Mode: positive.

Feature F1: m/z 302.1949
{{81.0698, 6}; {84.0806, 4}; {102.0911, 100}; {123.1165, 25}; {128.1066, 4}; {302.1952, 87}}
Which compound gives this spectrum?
Composition C15H28NO5+; not identified further. Retention time: 48 s.
Peak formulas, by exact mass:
- 81.0698 = C6H9+
- 84.0806 = C5H10N+
- 102.0911 = C5H12NO+
- 123.1165 = C9H15+
- 302.1952 = C15H28NO5+ precursor

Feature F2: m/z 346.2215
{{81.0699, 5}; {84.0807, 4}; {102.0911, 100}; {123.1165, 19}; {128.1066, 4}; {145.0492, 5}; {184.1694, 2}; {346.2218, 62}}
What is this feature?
Composition C17H32NO6+; not identified further. Retention time: 59 s.
Peak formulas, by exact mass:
- 81.0699 = C6H9+
- 84.0807 = C5H10N+
- 102.0911 = C5H12NO+
- 123.1165 = C9H15+
- 145.0492 = C6H9O4+
- 346.2218 = C17H32NO6+ precursor

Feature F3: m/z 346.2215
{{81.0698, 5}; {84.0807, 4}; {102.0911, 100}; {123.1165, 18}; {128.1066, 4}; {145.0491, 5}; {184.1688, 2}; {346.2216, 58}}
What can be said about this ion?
Composition C17H32NO6+; not identified further. Retention time: 66 s.
Peak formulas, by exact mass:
- 81.0698 = C6H9+
- 102.0911 = C5H12NO+
- 123.1165 = C9H15+
- 145.0491 = C6H9O4+
- 346.2216 = C17H32NO6+ precursor

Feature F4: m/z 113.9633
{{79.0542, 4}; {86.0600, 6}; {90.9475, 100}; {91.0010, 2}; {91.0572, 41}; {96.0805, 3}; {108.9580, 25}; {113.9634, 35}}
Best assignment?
No confident match or formula. Retention time: 80 s.

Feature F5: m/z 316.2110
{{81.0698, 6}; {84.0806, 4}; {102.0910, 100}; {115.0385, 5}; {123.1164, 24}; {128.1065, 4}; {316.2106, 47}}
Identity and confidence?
Ion C16H30NO5+, likely [M+H]+ of C16H29NO5; structure open. Retention time: 99 s.
Possible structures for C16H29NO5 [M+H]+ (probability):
- COC(=O)CCC(=O)OCCN1C(C)(C)CC(O)CC1(C)C (11%)
- CC1(C)CC(OC(=O)CCCC(=O)O)CC(C)(C)N1CCO (in silico) (3%)
- COC(=O)CCC(=O)OC1CC(C)(C)N(CCO)C(C)(C)C1 (in silico) (3%)
- none of these (83%)
Peak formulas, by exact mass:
- 81.0698 = C6H9+
- 84.0806 = C5H10N+
- 102.0910 = C5H12NO+
- 115.0385 = C5H7O3+
- 123.1164 = C9H15+
- 128.1065 = C7H14NO+
- 316.2106 = C16H30NO5+ precursor

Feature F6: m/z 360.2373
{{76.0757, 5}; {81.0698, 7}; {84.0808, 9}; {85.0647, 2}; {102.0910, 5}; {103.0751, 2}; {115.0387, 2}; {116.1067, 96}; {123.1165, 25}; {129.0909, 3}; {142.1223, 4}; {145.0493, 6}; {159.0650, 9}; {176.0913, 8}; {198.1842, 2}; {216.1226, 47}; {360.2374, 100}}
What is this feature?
Ion C18H34NO6+, likely [M+H]+ of C18H33NO6; structure open. Retention time: 101 s.
Peak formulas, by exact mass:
- 76.0757 = C3H10NO+
- 81.0698 = C6H9+
- 84.0808 = C5H10N+
- 102.0910 = C5H12NO+
- 116.1067 = C6H14NO+
- 123.1165 = C9H15+
- 142.1223 = C8H16NO+
- 145.0493 = C6H9O4+
- 159.0650 = C7H11O4+
- 176.0913 = C7H14NO4+
- 216.1226 = C10H18NO4+
- 360.2374 = C18H34NO6+ precursor

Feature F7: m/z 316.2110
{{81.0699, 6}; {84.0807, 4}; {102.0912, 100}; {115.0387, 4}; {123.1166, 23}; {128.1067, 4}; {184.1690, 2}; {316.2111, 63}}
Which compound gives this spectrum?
Ion C16H30NO5+, likely [M+H]+ of C16H29NO5; structure open. Class: Fatty Acyls. Retention time: 106 s.
Possible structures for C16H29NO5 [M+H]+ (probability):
- COC(=O)CCC(=O)OCCN1C(C)(C)CC(O)CC1(C)C (11%)
- CC1(C)CC(OC(=O)CCCC(=O)O)CC(C)(C)N1CCO (in silico) (3%)
- COC(=O)CCC(=O)OC1CC(C)(C)N(CCO)C(C)(C)C1 (in silico) (3%)
- none of these (83%)
Peak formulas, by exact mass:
- 81.0699 = C6H9+
- 84.0807 = C5H10N+
- 102.0912 = C5H12NO+
- 115.0387 = C5H7O3+
- 123.1166 = C9H15+
- 316.2111 = C16H30NO5+ precursor

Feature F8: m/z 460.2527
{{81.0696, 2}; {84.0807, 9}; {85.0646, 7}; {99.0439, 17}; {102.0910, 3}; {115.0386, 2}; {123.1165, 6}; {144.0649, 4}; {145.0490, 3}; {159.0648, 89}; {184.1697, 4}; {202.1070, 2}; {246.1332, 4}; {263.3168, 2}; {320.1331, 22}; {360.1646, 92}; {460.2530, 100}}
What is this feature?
Best ion formula, uncertain: C22H38NO9+. Retention time: 135 s.
Peak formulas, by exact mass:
- 84.0807 = C5H10N+
- 85.0646 = C5H9O+
- 99.0439 = C5H7O2+
- 123.1165 = C9H15+
- 159.0648 = C7H11O4+
- 320.1331 = C13H22NO8+
- 360.1646 = C16H26NO8+
- 460.2530 = C22H38NO9+ precursor

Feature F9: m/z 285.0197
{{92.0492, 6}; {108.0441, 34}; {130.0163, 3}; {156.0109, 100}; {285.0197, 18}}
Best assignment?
Sulfachloropyridazine, C10H9ClN4O2S, [M+H]+, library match (level 2). SMILES Nc1ccc(S(=O)(=O)Nc2ccc(Cl)nn2)cc1. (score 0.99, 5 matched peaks). Retention time: 136 s.
Peak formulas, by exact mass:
- 92.0492 = C6H6N+ from *c1ccc(N)cc1
- 108.0441 = C6H6NO+
- 130.0163 = C4H5ClN3+ from *Nc1ccc(Cl)nn1
- 156.0109 = C6H6NO2S+ from *S(=O)(=O)c1ccc(N)cc1
- 285.0197 = C10H10ClN4O2S+ precursor

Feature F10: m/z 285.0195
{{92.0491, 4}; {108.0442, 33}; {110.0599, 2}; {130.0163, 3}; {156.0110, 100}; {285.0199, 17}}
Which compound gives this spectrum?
C10H9ClN4O2S, seen as [M+H]+. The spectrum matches Sulfachloropyridazine, Nc1ccc(S(=O)(=O)Nc2ccc(Cl)nn2)cc1 (MSI level 2). No standard was run, so an isomer is possible. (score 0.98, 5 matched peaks). Retention time: 149 s.
Peak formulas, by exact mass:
- 92.0491 = C6H6N+ from *c1ccc(N)cc1
- 108.0442 = C6H6NO+
- 110.0599 = C6H8NO+
- 130.0163 = C4H5ClN3+ from *Nc1ccc(Cl)nn1
- 156.0110 = C6H6NO2S+ from *S(=O)(=O)c1ccc(N)cc1
- 285.0199 = C10H10ClN4O2S+ precursor

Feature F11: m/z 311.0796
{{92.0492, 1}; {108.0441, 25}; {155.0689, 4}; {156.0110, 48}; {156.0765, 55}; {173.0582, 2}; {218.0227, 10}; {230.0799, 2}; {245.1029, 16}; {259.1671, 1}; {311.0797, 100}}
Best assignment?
[M+H]+ of Sulfadimethoxine (C12H14N4O4S); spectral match. COc1cc(NS(=O)(=O)c2ccc(N)cc2)nc(OC)n1. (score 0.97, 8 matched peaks). Retention time: 180 s.
Peak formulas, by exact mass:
- 92.0492 = C6H6N+ from *c1ccc(N)cc1
- 108.0441 = C6H6NO+
- 156.0110 = C6H6NO2S+ from *S(=O)(=O)c1ccc(N)cc1
- 156.0765 = C6H10N3O2+ from *Nc1cc(OC)nc(OC)n1
- 218.0227 = C6H8N3O4S+ from *S(=O)(=O)Nc1cc(OC)nc(OC)n1
- 245.1029 = C12H13N4O2+ loss of H2O2S
- 311.0797 = C12H15N4O4S+ precursor

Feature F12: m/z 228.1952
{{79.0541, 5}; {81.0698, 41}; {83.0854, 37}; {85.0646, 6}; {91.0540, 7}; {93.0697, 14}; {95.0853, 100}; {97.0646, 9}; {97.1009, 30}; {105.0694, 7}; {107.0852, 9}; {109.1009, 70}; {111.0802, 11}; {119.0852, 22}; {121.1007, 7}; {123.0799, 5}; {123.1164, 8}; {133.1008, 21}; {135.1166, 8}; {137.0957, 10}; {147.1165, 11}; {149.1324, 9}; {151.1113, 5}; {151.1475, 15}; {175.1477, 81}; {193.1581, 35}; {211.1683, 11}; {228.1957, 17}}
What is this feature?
Composition C13H26NO2+; not identified further. Retention time: 229 s.
Peak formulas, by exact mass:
- 79.0541 = C6H7+
- 81.0698 = C6H9+
- 83.0854 = C6H11+
- 85.0646 = C5H9O+
- 91.0540 = C7H7+
- 93.0697 = C7H9+
- 95.0853 = C7H11+
- 97.0646 = C6H9O+
- 97.1009 = C7H13+
- 105.0694 = C8H9+
- 107.0852 = C8H11+
- 109.1009 = C8H13+
- 111.0802 = C7H11O+
- 119.0852 = C9H11+
- 121.1007 = C9H13+
- 123.0799 = C8H11O+
- 123.1164 = C9H15+
- 133.1008 = C10H13+ loss of C3H13NO2
- 135.1166 = C10H15+ loss of C3H11NO2
- 147.1165 = C11H15+ loss of C2H11NO2
- 149.1324 = C11H17+ loss of C2H9NO2
- 151.1113 = C10H15O+ loss of C3H11NO
- 151.1475 = C11H19+ loss of C2H7NO2
- 175.1477 = C13H19+ loss of 2 H2O + NH3
- 193.1581 = C13H21O+ loss of H2O + NH3
- 211.1683 = C13H23O2+ loss of NH3
- 228.1957 = C13H26NO2+ precursor

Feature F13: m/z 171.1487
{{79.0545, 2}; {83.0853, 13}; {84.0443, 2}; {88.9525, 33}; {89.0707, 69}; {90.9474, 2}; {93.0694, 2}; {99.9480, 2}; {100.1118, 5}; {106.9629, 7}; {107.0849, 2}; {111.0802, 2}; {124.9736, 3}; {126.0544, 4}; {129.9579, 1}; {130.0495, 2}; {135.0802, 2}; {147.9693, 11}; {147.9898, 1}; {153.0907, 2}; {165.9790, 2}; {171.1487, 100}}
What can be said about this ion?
Ion C9H19N2O+, likely [M+H]+ of C9H18N2O; structure open. Retention time: 234 s.
Possible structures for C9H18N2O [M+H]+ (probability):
- 2-amino-N-cyclohexylpropanamide, CC(N)C(=O)NC1CCCCC1 (14%)
- 1-Cyclohexyl-3-ethylurea, CCNC(=O)NC1CCCCC1 (6%)
- none of these (80%)
Peak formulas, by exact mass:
- 83.0853 = C6H11+ loss of C3H8N2O
- 89.0707 = C3H9N2O+ loss of C6H10
- 100.1118 = C6H14N+ loss of C3H5NO
- 171.1487 = C9H19N2O+ precursor

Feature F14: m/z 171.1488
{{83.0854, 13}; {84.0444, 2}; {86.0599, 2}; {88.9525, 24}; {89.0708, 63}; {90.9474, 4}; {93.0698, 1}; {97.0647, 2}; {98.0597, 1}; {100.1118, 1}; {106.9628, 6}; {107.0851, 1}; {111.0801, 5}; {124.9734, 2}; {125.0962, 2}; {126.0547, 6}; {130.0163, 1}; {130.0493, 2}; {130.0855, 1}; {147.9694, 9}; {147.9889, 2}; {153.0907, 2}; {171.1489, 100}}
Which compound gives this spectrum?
Ion C9H19N2O+, likely [M+H]+ of C9H18N2O; structure open. Retention time: 249 s.
Possible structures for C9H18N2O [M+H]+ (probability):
- 2-amino-N-cyclohexylpropanamide, CC(N)C(=O)NC1CCCCC1 (14%)
- 1-Cyclohexyl-3-ethylurea, CCNC(=O)NC1CCCCC1 (6%)
- none of these (80%)
Peak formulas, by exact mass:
- 83.0854 = C6H11+ loss of C3H8N2O
- 89.0708 = C3H9N2O+ loss of C6H10
- 111.0801 = C7H11O+ loss of C2H8N2
- 171.1489 = C9H19N2O+ precursor

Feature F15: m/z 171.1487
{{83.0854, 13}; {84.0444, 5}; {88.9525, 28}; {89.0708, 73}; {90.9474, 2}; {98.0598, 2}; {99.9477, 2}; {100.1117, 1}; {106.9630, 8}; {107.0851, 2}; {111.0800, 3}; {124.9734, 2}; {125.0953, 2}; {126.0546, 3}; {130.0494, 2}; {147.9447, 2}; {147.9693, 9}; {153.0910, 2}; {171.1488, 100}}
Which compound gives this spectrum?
Ion C9H19N2O+, likely [M+H]+ of C9H18N2O; structure open. Retention time: 256 s.
Possible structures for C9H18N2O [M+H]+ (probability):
- 2-amino-N-cyclohexylpropanamide, CC(N)C(=O)NC1CCCCC1 (14%)
- 1-Cyclohexyl-3-ethylurea, CCNC(=O)NC1CCCCC1 (6%)
- none of these (80%)
Peak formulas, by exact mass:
- 83.0854 = C6H11+ loss of C3H8N2O
- 84.0444 = C4H6NO+ loss of C5H13N
- 89.0708 = C3H9N2O+ loss of C6H10
- 171.1488 = C9H19N2O+ precursor

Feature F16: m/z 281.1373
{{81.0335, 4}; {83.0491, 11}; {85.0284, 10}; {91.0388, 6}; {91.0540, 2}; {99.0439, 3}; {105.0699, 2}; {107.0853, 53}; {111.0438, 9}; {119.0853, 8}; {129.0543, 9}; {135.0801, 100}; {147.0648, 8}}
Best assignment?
Composition C15H21O5+; not identified further. Retention time: 267 s.
Possible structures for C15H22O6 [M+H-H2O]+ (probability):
- Cc1ccc(C2OC(CO)C(O)C(C(O)CO)O2)cc1C (9%)
- Cc1ccc(C2OCC(O)C(C(O)C(O)CO)O2)c(C)c1 (5%)
- none of these (86%)
Peak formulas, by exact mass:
- 81.0335 = C5H5O+
- 83.0491 = C5H7O+
- 85.0284 = C4H5O2+
- 91.0388 = C3H7O3+
- 107.0853 = C8H11+
- 111.0438 = C6H7O2+
- 119.0853 = C9H11+
- 129.0543 = C6H9O3+
- 135.0801 = C9H11O+
- 147.0648 = C6H11O4+

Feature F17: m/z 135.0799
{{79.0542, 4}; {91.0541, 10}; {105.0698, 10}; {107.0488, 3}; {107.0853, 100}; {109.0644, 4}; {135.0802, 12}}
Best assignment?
Composition C9H11O+; not identified further. Possibly formed in the source. Retention time: 274 s.
Peak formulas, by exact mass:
- 79.0542 = C6H7+ loss of C3H4O
- 91.0541 = C7H7+ loss of C2H4O
- 105.0698 = C8H9+ loss of CH2O
- 107.0853 = C8H11+ loss of CO
- 109.0644 = C7H9O+ loss of C2H2
- 135.0802 = C9H11O+ precursor

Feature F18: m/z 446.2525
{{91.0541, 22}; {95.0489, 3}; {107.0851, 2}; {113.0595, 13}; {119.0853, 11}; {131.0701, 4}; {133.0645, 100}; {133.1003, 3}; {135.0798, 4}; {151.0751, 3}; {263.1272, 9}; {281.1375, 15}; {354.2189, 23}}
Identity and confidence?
Composition C25H36NO6+; not identified further. Retention time: 287 s.
Peak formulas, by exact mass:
- 91.0541 = C7H7+
- 113.0595 = C6H9O2+
- 119.0853 = C9H11+
- 133.0645 = C9H9O+
- 263.1272 = C15H19O4+
- 281.1375 = C15H21O5+
- 354.2189 = C23H30O3+•

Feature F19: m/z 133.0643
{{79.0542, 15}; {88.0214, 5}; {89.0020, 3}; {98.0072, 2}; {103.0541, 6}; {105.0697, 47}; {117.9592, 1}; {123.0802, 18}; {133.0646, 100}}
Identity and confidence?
Composition C9H9O+; not identified further. Retention time: 297 s.
Peak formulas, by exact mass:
- 79.0542 = C6H7+ loss of C3H2O
- 103.0541 = C8H7+ loss of CH2O
- 105.0697 = C8H9+ loss of CO
- 133.0646 = C9H9O+ precursor

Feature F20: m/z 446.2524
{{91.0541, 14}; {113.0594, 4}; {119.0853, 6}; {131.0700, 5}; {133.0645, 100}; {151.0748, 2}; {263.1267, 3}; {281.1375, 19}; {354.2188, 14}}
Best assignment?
Composition C25H36NO6+; not identified further. Retention time: 298 s.
Peak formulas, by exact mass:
- 91.0541 = C7H7+
- 119.0853 = C9H11+
- 131.0700 = C6H11O3+
- 133.0645 = C9H9O+
- 281.1375 = C15H21O5+
- 354.2188 = C23H30O3+•

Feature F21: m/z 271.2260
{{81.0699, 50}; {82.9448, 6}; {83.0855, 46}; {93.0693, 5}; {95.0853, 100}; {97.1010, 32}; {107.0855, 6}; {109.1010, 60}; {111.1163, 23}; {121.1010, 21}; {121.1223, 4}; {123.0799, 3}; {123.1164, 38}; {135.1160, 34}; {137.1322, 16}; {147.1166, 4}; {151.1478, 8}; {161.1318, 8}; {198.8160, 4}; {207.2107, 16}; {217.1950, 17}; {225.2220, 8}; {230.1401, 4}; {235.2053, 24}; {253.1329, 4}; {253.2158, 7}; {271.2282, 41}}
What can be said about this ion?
Ion C16H31O3+, likely [M+H]+ of C16H30O3; structure open. Retention time: 304 s.
Peak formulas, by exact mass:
- 81.0699 = C6H9+
- 83.0855 = C6H11+
- 93.0693 = C7H9+
- 95.0853 = C7H11+
- 97.1010 = C7H13+
- 107.0855 = C8H11+
- 109.1010 = C8H13+
- 111.1163 = C8H15+
- 121.1010 = C9H13+
- 123.1164 = C9H15+
- 135.1160 = C10H15+
- 137.1322 = C10H17+
- 147.1166 = C11H15+
- 151.1478 = C11H19+
- 207.2107 = C15H27+ loss of CH2O2 + H2O
- 217.1950 = C16H25+ loss of 3 H2O
- 235.2053 = C16H27O+ loss of 2 H2O
- 253.2158 = C16H29O2+ loss of H2O
- 271.2282 = C16H31O3+ precursor

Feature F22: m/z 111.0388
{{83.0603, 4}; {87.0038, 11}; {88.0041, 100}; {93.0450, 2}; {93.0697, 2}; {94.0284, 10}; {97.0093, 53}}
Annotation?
Not annotated. Retention time: 328 s.

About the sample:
Instrument: Q Exactive
Run type: blank
Method: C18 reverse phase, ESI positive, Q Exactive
Study: phase2 1000 teeth
Keywords: Teeth, Stains
Accession: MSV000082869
